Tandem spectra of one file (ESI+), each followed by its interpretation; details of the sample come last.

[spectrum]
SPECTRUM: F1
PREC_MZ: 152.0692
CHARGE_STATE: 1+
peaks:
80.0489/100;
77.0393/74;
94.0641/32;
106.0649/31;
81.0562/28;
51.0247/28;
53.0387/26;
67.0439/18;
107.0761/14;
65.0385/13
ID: Ion formula C8H10NO2+; adduct and structure open. Retention 20 s.
Peak assignments: m/z 53.0387 C4H5+ (C4H5NO2 lost); m/z 65.0385 C5H5+ (C3H5NO2 lost); m/z 77.0393 C6H5+ (C2H5NO2 lost); m/z 80.0489 C5H6N+ (C3H4O2 lost); m/z 94.0641 C6H8N+ (C2H2O2 lost); m/z 106.0649 C7H8N+ (CH2O2 lost)

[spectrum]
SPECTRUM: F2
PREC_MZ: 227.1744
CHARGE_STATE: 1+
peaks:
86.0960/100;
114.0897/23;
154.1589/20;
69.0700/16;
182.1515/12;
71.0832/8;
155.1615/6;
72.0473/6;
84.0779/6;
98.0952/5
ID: Ion C12H23N2O2+, likely [M+H]+ of C12H22N2O2; structure open. Likely class: Carboxylic acids and derivatives. Retention 87 s.
Chance of each structure for C12H22N2O2 [M+H]+: 51% Cyclo(L-leucyl-leucyl), CC(C)CC1NC(=O)C(CC(C)C)NC1=O; 4% Cyclo-(Leu-Ile), CCC(C)C1N=C(O)C(CC(C)C)N=C1O; 45% none of these
Peak assignments: m/z 69.0700 C5H9+; m/z 86.0960 C5H12N+; m/z 98.0952 C6H12N+; m/z 114.0897 C6H12NO+; m/z 154.1589 C10H20N+ (C2H3NO2 lost); m/z 182.1515 C11H20NO+ (CH3NO lost)

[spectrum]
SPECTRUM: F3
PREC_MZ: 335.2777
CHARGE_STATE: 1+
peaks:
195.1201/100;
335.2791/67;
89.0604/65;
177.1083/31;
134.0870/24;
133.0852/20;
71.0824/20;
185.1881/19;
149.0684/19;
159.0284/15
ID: Ion C18H39O5+, likely [M+H]+ of C18H38O5; structure open. Likely class: Organooxygen compounds. Retention 145 s.
Chance of each structure for C18H38O5 [M+H]+: 55% 2-[2-[2-(2-decoxyethoxy)ethoxy]ethoxy]ethanol, CCCCCCCCCCOCCOCCOCCOCCO; 6% 2-[2-[2-[2-(3-methylnonoxy)ethoxy]ethoxy]ethoxy]ethanol, CCCCCCC(C)CCOCCOCCOCCOCCO; 3% 2-[2-[2-[2-(2-methylnonoxy)ethoxy]ethoxy]ethoxy]ethanol, CCCCCCCC(C)COCCOCCOCCOCCO; 36% none of these
Peak assignments: m/z 185.1881 C12H25O+; m/z 195.1201 C8H19O5+; m/z 335.2791 C18H39O5+ (precursor)

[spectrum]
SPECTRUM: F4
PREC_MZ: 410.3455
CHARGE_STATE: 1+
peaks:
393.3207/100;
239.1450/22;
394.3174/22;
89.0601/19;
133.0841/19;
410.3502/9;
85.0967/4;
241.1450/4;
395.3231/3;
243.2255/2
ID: Ion formula C21H48NO6+; adduct and structure open. Retention 151 s.
Peak assignments: m/z 393.3207 C21H45O6+ (NH3 lost); m/z 394.3174 C20H44NO6+ (CH4 lost); m/z 410.3502 C21H48NO6+ (precursor)

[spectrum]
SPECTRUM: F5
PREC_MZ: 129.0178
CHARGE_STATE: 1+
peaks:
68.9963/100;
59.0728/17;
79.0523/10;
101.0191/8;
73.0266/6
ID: Ion C5H5O4+, likely [M+H]+ of C5H4O4; structure open. Retention 161 s.
Peak assignments: m/z 68.9963 C3HO2+ (C2H4O2 lost); m/z 73.0266 C3H5O2+ (C2O2 lost)

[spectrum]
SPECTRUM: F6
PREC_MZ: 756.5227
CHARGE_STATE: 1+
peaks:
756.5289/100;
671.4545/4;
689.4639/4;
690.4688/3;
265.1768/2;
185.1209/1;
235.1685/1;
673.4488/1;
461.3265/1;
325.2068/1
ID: Ion formula C41H74NO11+; adduct and structure open. Retention 185 s.
Peak assignments: m/z 235.1685 C15H23O2+; m/z 265.1768 C16H25O3+; m/z 461.3265 C28H45O5+; m/z 671.4545 C40H63O8+ (CH11NO3 lost); m/z 673.4488 C36H65O11+ (C5H9N lost); m/z 689.4639 C40H65O9+ (CH9NO2 lost); m/z 756.5289 C41H74NO11+ (precursor)

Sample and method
Species: Antarctic bacteria
Acquired on: Agilent QTOF
Treatment: sodium nitroprusside (SNP)
Study: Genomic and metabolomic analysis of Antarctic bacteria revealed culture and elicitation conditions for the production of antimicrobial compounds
